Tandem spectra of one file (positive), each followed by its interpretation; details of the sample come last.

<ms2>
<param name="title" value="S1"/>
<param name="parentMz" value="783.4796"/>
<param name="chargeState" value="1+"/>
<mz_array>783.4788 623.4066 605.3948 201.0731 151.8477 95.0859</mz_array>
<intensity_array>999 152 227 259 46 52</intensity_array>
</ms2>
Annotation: No confident match or formula. tR 446 s.

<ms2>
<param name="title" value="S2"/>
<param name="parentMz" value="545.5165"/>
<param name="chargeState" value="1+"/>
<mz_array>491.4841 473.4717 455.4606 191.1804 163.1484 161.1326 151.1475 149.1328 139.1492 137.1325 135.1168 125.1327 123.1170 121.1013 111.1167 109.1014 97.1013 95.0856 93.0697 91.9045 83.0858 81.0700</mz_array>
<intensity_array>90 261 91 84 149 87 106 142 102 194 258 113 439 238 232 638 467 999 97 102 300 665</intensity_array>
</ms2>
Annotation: Likely formula C33H68O5 ([M+H]+, ion C33H69O5+). (p = 0.97). tR 410 s.
Fragment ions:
81.0700 C6H9+
83.0858 C6H11+
93.0697 C7H9+
95.0856 C7H11+
97.1013 C7H13+
109.1014 C8H13+
111.1167 C8H15+
121.1013 C9H13+
123.1170 C9H15+
125.1327 C9H17+
135.1168 C10H15+
137.1325 C10H17+
139.1492 C10H19+
149.1328 C11H17+
151.1475 C11H19+
161.1326 C12H17+
163.1484 C12H19+
191.1804 C14H23+
455.4606 C33H59+ (H10O5 lost)
473.4717 C33H61O+ (H8O4 lost)
491.4841 C33H63O2+ (3 H2O lost)

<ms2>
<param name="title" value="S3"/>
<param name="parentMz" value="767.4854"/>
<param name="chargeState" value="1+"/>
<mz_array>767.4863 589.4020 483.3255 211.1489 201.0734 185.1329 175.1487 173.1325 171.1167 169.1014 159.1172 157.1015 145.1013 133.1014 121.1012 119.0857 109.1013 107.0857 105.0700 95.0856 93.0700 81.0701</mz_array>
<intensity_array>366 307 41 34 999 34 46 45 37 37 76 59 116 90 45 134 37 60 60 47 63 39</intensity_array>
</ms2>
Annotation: Likely formula C47H68O7 ([M+Na]+, ion C47H68NaO7+). Class: Prenol lipids. (p = 0.93). tR 460 s.
Fragment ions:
93.0700 C7H9+
95.0856 C7H11+
105.0700 C8H9+
107.0857 C8H11+
119.0857 C9H11+
121.1012 C9H13+
133.1014 C10H13+
145.1013 C11H13+
157.1015 C12H13+
159.1172 C12H15+
173.1325 C13H17+
175.1487 C13H19+
201.0734 C7H14NaO5+
589.4020 C40H54NaO2+
767.4863 precursor

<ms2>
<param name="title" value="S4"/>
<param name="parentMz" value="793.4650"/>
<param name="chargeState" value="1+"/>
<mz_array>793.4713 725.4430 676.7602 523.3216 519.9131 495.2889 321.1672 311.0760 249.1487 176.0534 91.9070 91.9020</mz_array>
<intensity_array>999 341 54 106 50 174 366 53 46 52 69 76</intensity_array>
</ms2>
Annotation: No annotation. tR 426 s.

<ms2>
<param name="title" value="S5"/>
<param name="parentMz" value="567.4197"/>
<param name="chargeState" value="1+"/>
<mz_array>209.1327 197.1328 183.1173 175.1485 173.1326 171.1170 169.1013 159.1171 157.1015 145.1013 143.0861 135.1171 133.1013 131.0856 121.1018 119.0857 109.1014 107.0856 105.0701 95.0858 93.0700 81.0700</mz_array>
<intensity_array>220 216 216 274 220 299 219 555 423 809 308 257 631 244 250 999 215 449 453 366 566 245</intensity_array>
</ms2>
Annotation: Composition C40H55O2+; not identified further. Class: Prenol lipids. (p = 1.00). tR 437 s.
Fragment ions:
81.0700 C6H9+
93.0700 C7H9+
95.0858 C7H11+
105.0701 C8H9+
107.0856 C8H11+
109.1014 C8H13+
119.0857 C9H11+
121.1018 C9H13+
131.0856 C10H11+
133.1013 C10H13+
135.1171 C10H15+
143.0861 C11H11+
145.1013 C11H13+
157.1015 C12H13+
159.1171 C12H15+
169.1013 C13H13+
171.1170 C13H15+
173.1326 C13H17+
175.1485 C13H19+
183.1173 C14H15+
197.1328 C15H17+
209.1327 C16H17+

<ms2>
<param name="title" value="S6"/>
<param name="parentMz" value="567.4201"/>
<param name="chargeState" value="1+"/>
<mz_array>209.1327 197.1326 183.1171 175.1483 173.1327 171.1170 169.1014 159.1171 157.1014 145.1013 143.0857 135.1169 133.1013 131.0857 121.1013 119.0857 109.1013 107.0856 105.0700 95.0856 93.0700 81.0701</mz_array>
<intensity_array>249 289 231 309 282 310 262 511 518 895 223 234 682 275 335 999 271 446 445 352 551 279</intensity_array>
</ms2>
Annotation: Composition C40H55O2+; not identified further. (p = 1.00). tR 448 s.
Fragment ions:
81.0701 C6H9+
93.0700 C7H9+
95.0856 C7H11+
105.0700 C8H9+
107.0856 C8H11+
109.1013 C8H13+
119.0857 C9H11+
121.1013 C9H13+
131.0857 C10H11+
133.1013 C10H13+
135.1169 C10H15+
143.0857 C11H11+
145.1013 C11H13+
157.1014 C12H13+
159.1171 C12H15+
169.1014 C13H13+
171.1170 C13H15+
173.1327 C13H17+
175.1483 C13H19+
183.1171 C14H15+
197.1326 C15H17+
209.1327 C16H17+

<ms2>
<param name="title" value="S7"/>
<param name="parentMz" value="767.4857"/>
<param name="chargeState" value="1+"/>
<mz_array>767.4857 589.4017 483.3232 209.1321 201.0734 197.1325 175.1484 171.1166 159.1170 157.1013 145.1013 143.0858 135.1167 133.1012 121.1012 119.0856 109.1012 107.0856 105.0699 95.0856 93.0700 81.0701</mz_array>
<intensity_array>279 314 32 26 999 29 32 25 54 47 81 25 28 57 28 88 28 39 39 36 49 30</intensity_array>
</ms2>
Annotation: Likely formula C47H68O7 ([M+Na]+, ion C47H68NaO7+). Class: Prenol lipids. (p = 0.93). tR 455 s.
Fragment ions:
93.0700 C7H9+
119.0856 C9H11+
133.1012 C10H13+
145.1013 C11H13+
157.1013 C12H13+
159.1170 C12H15+
201.0734 C7H14NaO5+
589.4017 C40H54NaO2+
767.4857 precursor

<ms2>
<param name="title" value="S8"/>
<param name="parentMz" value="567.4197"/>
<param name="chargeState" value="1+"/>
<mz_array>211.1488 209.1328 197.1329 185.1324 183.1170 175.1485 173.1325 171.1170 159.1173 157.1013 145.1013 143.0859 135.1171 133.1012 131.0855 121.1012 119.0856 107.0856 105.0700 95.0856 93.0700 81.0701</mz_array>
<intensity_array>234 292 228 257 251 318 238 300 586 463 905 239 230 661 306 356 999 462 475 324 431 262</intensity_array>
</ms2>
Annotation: Likely formula C40H54O2 ([M+H]+, ion C40H55O2+). Class: Prenol lipids. (p = 0.85). tR 427 s.
Fragment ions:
81.0701 C6H9+
93.0700 C7H9+
95.0856 C7H11+
105.0700 C8H9+
107.0856 C8H11+
119.0856 C9H11+
121.1012 C9H13+
131.0855 C10H11+
133.1012 C10H13+
135.1171 C10H15+
143.0859 C11H11+
145.1013 C11H13+
157.1013 C12H13+
159.1173 C12H15+
171.1170 C13H15+
173.1325 C13H17+
175.1485 C13H19+
183.1170 C14H15+
185.1324 C14H17+
197.1329 C15H17+
209.1328 C16H17+
211.1488 C16H19+

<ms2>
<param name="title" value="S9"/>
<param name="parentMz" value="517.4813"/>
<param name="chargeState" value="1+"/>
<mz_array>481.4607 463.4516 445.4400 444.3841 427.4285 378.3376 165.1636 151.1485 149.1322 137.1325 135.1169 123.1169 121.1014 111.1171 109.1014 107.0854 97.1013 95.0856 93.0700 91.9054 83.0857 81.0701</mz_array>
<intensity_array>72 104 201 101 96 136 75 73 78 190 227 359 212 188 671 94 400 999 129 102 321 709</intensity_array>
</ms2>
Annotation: Likely formula C31H64O5 ([M+H]+, ion C31H65O5+). Class: Fatty Acyls. (p = 0.96). tR 412 s.
Fragment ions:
81.0701 C6H9+
83.0857 C6H11+
93.0700 C7H9+
95.0856 C7H11+
97.1013 C7H13+
107.0854 C8H11+
109.1014 C8H13+
111.1171 C8H15+
121.1014 C9H13+
123.1169 C9H15+
135.1169 C10H15+
137.1325 C10H17+
149.1322 C11H17+
151.1485 C11H19+
165.1636 C12H21+
427.4285 C31H55+ (H10O5 lost)
445.4400 C31H57O+ (H8O4 lost)
463.4516 C31H59O2+ (3 H2O lost)
481.4607 C31H61O3+ (2 H2O lost)

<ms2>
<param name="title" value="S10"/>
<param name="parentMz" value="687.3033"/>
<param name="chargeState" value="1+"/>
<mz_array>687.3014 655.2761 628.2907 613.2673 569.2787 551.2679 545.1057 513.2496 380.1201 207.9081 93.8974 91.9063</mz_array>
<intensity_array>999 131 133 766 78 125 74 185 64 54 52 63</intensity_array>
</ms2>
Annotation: Unassigned. tR 413 s.

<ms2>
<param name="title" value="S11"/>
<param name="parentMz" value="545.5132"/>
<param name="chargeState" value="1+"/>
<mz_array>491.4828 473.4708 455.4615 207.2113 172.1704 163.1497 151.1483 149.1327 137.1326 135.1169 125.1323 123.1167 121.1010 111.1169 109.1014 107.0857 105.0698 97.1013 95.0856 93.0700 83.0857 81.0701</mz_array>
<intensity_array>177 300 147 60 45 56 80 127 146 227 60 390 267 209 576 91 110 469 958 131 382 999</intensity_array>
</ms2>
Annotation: Likely formula C33H68O5 ([M+H]+, ion C33H69O5+). (p = 0.98). tR 409 s.
Fragment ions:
81.0701 C6H9+
83.0857 C6H11+
93.0700 C7H9+
95.0856 C7H11+
97.1013 C7H13+
105.0698 C8H9+
107.0857 C8H11+
109.1014 C8H13+
111.1169 C8H15+
121.1010 C9H13+
123.1167 C9H15+
125.1323 C9H17+
135.1169 C10H15+
137.1326 C10H17+
149.1327 C11H17+
151.1483 C11H19+
207.2113 C15H27+
455.4615 C33H59+ (H10O5 lost)
473.4708 C33H61O+ (H8O4 lost)
491.4828 C33H63O2+ (3 H2O lost)

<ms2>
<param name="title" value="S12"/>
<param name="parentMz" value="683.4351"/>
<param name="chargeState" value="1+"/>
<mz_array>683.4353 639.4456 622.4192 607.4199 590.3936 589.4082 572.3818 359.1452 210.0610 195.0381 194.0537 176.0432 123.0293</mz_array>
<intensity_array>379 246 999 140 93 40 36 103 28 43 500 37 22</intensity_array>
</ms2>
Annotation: Not annotated. tR 449 s.

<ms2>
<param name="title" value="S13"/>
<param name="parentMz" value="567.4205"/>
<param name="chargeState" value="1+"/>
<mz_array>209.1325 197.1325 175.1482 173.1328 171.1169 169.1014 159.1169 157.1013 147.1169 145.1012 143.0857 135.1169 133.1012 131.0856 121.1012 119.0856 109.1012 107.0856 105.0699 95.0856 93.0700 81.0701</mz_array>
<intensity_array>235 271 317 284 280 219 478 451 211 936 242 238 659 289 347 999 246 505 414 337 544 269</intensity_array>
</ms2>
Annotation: Composition C40H55O2+; not identified further. Class: Prenol lipids. (p = 1.00). tR 465 s.
Fragment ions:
81.0701 C6H9+
93.0700 C7H9+
95.0856 C7H11+
105.0699 C8H9+
107.0856 C8H11+
109.1012 C8H13+
119.0856 C9H11+
121.1012 C9H13+
131.0856 C10H11+
133.1012 C10H13+
135.1169 C10H15+
143.0857 C11H11+
145.1012 C11H13+
147.1169 C11H15+
157.1013 C12H13+
159.1169 C12H15+
169.1014 C13H13+
171.1169 C13H15+
173.1328 C13H17+
175.1482 C13H19+
197.1325 C15H17+
209.1325 C16H17+

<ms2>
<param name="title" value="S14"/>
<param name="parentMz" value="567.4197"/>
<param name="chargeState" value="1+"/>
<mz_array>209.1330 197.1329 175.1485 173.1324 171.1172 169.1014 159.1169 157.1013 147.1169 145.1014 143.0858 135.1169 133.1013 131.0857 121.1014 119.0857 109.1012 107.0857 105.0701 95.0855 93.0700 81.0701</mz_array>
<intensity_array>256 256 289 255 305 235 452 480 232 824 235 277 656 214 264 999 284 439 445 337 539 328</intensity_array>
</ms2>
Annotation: Composition C40H55O2+; not identified further. Class: Prenol lipids. (p = 1.00). tR 480 s.
Fragment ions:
81.0701 C6H9+
93.0700 C7H9+
95.0855 C7H11+
105.0701 C8H9+
107.0857 C8H11+
109.1012 C8H13+
119.0857 C9H11+
121.1014 C9H13+
131.0857 C10H11+
133.1013 C10H13+
135.1169 C10H15+
143.0858 C11H11+
145.1014 C11H13+
147.1169 C11H15+
157.1013 C12H13+
159.1169 C12H15+
169.1014 C13H13+
171.1172 C13H15+
173.1324 C13H17+
175.1485 C13H19+
197.1329 C15H17+
209.1330 C16H17+

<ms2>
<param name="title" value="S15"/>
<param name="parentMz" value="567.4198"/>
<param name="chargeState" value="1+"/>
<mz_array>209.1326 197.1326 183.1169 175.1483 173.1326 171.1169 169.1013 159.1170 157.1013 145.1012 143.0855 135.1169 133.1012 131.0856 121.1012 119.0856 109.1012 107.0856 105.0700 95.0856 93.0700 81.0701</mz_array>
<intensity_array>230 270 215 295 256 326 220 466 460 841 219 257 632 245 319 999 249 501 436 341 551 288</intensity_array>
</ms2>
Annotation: Composition C40H55O2+; not identified further. Class: Prenol lipids. (p = 1.00). tR 453 s.
Fragment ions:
81.0701 C6H9+
93.0700 C7H9+
95.0856 C7H11+
105.0700 C8H9+
107.0856 C8H11+
109.1012 C8H13+
119.0856 C9H11+
121.1012 C9H13+
131.0856 C10H11+
133.1012 C10H13+
135.1169 C10H15+
143.0855 C11H11+
145.1012 C11H13+
157.1013 C12H13+
159.1170 C12H15+
169.1013 C13H13+
171.1169 C13H15+
173.1326 C13H17+
175.1483 C13H19+
183.1169 C14H15+
197.1326 C15H17+
209.1326 C16H17+

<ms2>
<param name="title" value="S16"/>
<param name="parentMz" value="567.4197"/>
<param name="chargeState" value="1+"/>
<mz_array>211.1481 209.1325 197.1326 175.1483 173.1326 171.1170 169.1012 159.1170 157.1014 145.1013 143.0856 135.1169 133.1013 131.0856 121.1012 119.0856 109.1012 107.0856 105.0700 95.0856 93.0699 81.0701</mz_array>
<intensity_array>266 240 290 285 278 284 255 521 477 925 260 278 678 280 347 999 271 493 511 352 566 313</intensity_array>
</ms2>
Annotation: Composition C40H55O2+; not identified further. Class: Prenol lipids. (p = 1.00). tR 459 s.
Fragment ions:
81.0701 C6H9+
93.0699 C7H9+
95.0856 C7H11+
105.0700 C8H9+
107.0856 C8H11+
109.1012 C8H13+
119.0856 C9H11+
121.1012 C9H13+
131.0856 C10H11+
133.1013 C10H13+
135.1169 C10H15+
143.0856 C11H11+
145.1013 C11H13+
157.1014 C12H13+
159.1170 C12H15+
169.1012 C13H13+
171.1170 C13H15+
173.1326 C13H17+
175.1483 C13H19+
197.1326 C15H17+
209.1325 C16H17+
211.1481 C16H19+

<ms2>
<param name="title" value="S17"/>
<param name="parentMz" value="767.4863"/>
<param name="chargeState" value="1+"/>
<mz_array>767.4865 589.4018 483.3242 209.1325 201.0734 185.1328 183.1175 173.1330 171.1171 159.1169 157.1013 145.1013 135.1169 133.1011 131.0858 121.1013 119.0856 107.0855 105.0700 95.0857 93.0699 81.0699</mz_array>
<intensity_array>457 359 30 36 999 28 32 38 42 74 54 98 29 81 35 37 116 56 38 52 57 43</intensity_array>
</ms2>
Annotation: Likely formula C47H68O7 ([M+Na]+, ion C47H68NaO7+). Class: Prenol lipids. (p = 0.93). tR 466 s.
Fragment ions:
81.0699 C6H9+
93.0699 C7H9+
95.0857 C7H11+
107.0855 C8H11+
119.0856 C9H11+
133.1011 C10H13+
145.1013 C11H13+
157.1013 C12H13+
159.1169 C12H15+
171.1171 C13H15+
201.0734 C7H14NaO5+
589.4018 C40H54NaO2+
767.4865 precursor

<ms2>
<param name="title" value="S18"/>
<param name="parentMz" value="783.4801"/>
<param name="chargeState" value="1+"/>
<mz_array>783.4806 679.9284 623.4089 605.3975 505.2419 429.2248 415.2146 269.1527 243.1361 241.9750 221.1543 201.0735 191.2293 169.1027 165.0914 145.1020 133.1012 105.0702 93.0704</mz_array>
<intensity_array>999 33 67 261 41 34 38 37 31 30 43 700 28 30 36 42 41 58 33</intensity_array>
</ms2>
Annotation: Likely formula C47H68O8 ([M+Na]+, ion C47H68NaO8+). Class: Prenol lipids. (p = 0.95). tR 414 s.
Fragment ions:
93.0704 C7H9+
105.0702 C8H9+
133.1012 C10H13+
145.1020 C11H13+
165.0914 C10H13O2+
201.0735 C7H14NaO5+
221.1543 C14H21O2+
243.1361 C14H20NaO2+
429.2248 C23H34NaO6+
605.3975 C40H54NaO3+
783.4806 precursor

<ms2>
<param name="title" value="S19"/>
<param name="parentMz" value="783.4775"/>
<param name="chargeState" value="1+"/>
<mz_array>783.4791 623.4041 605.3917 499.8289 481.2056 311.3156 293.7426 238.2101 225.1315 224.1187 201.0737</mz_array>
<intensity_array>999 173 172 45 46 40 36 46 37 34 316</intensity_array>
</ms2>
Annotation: Unassigned. tR 446 s.

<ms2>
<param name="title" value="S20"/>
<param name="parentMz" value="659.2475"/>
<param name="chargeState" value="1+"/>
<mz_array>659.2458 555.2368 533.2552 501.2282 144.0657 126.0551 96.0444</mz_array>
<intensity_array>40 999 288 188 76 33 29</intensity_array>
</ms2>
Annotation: No confident match or formula. tR 450 s.

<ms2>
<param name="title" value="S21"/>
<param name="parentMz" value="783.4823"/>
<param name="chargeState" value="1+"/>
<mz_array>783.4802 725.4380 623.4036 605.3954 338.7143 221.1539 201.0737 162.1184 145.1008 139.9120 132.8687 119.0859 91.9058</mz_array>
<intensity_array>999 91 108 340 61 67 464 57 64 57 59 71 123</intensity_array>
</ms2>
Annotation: Likely formula C47H68O8 ([M+Na]+, ion C47H68NaO8+). Class: Prenol lipids. (p = 0.95). tR 427 s.
Fragment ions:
119.0859 C9H11+
145.1008 C11H13+
201.0737 C7H14NaO5+
221.1539 C14H21O2+
605.3954 C40H54NaO3+
725.4380 C44H62NaO7+ (C3H6O lost)
783.4802 precursor

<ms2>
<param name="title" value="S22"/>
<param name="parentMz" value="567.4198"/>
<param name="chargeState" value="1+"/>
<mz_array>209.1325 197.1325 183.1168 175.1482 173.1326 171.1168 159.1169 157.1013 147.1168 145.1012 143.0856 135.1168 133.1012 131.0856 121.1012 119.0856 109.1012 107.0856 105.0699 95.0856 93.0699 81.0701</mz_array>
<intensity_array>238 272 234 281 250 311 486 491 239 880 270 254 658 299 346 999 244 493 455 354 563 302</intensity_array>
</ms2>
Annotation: Composition C40H55O2+; not identified further. Class: Prenol lipids. (p = 1.00). tR 416 s.
Fragment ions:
81.0701 C6H9+
93.0699 C7H9+
95.0856 C7H11+
105.0699 C8H9+
107.0856 C8H11+
109.1012 C8H13+
119.0856 C9H11+
121.1012 C9H13+
131.0856 C10H11+
133.1012 C10H13+
135.1168 C10H15+
143.0856 C11H11+
145.1012 C11H13+
147.1168 C11H15+
157.1013 C12H13+
159.1169 C12H15+
171.1168 C13H15+
173.1326 C13H17+
175.1482 C13H19+
183.1168 C14H15+
197.1325 C15H17+
209.1325 C16H17+

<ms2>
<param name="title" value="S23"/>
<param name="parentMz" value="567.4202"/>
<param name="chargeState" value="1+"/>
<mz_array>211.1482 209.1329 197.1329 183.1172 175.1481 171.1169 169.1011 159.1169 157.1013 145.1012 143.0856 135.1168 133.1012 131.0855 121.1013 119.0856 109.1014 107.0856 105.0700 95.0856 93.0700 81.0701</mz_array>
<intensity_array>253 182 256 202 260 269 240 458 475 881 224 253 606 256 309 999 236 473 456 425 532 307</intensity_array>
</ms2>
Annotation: Composition C40H55O2+; not identified further. Class: Prenol lipids. (p = 1.00). tR 475 s.
Fragment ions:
81.0701 C6H9+
93.0700 C7H9+
95.0856 C7H11+
105.0700 C8H9+
107.0856 C8H11+
109.1014 C8H13+
119.0856 C9H11+
121.1013 C9H13+
131.0855 C10H11+
133.1012 C10H13+
135.1168 C10H15+
143.0856 C11H11+
145.1012 C11H13+
157.1013 C12H13+
159.1169 C12H15+
169.1011 C13H13+
171.1169 C13H15+
175.1481 C13H19+
183.1172 C14H15+
197.1329 C15H17+
209.1329 C16H17+
211.1482 C16H19+

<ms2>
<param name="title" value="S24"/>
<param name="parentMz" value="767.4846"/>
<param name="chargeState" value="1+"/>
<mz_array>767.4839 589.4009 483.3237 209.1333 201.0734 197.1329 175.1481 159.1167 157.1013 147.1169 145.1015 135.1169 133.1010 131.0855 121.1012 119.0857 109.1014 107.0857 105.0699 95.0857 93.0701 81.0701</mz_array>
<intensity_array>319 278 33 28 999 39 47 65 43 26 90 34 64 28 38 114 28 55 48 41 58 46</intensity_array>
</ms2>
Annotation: Likely formula C47H68O7 ([M+Na]+, ion C47H68NaO7+). (p = 0.93). tR 471 s.
Fragment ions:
81.0701 C6H9+
93.0701 C7H9+
95.0857 C7H11+
105.0699 C8H9+
107.0857 C8H11+
119.0857 C9H11+
133.1010 C10H13+
145.1015 C11H13+
157.1013 C12H13+
159.1167 C12H15+
175.1481 C13H19+
201.0734 C7H14NaO5+
589.4009 C40H54NaO2+
767.4839 precursor

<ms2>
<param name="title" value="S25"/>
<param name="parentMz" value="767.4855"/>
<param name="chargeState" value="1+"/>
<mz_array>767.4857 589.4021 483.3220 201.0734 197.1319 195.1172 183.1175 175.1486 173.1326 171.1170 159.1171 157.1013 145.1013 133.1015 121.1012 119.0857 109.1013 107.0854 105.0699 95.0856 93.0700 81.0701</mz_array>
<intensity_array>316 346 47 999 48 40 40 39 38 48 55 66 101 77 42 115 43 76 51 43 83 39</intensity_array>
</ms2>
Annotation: Likely formula C47H68O7 ([M+Na]+, ion C47H68NaO7+). Class: Prenol lipids. (p = 0.93). tR 477 s.
Fragment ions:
93.0700 C7H9+
95.0856 C7H11+
105.0699 C8H9+
107.0854 C8H11+
109.1013 C8H13+
119.0857 C9H11+
121.1012 C9H13+
133.1015 C10H13+
145.1013 C11H13+
157.1013 C12H13+
159.1171 C12H15+
171.1170 C13H15+
183.1175 C14H15+
197.1319 C15H17+
201.0734 C7H14NaO5+
483.3220 C32H44NaO2+
589.4021 C40H54NaO2+
767.4857 precursor

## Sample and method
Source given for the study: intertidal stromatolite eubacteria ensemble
Acquired on: Q Exactive
Preparation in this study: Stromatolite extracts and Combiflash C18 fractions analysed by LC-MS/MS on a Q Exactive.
Setting: intertidal pool
Title: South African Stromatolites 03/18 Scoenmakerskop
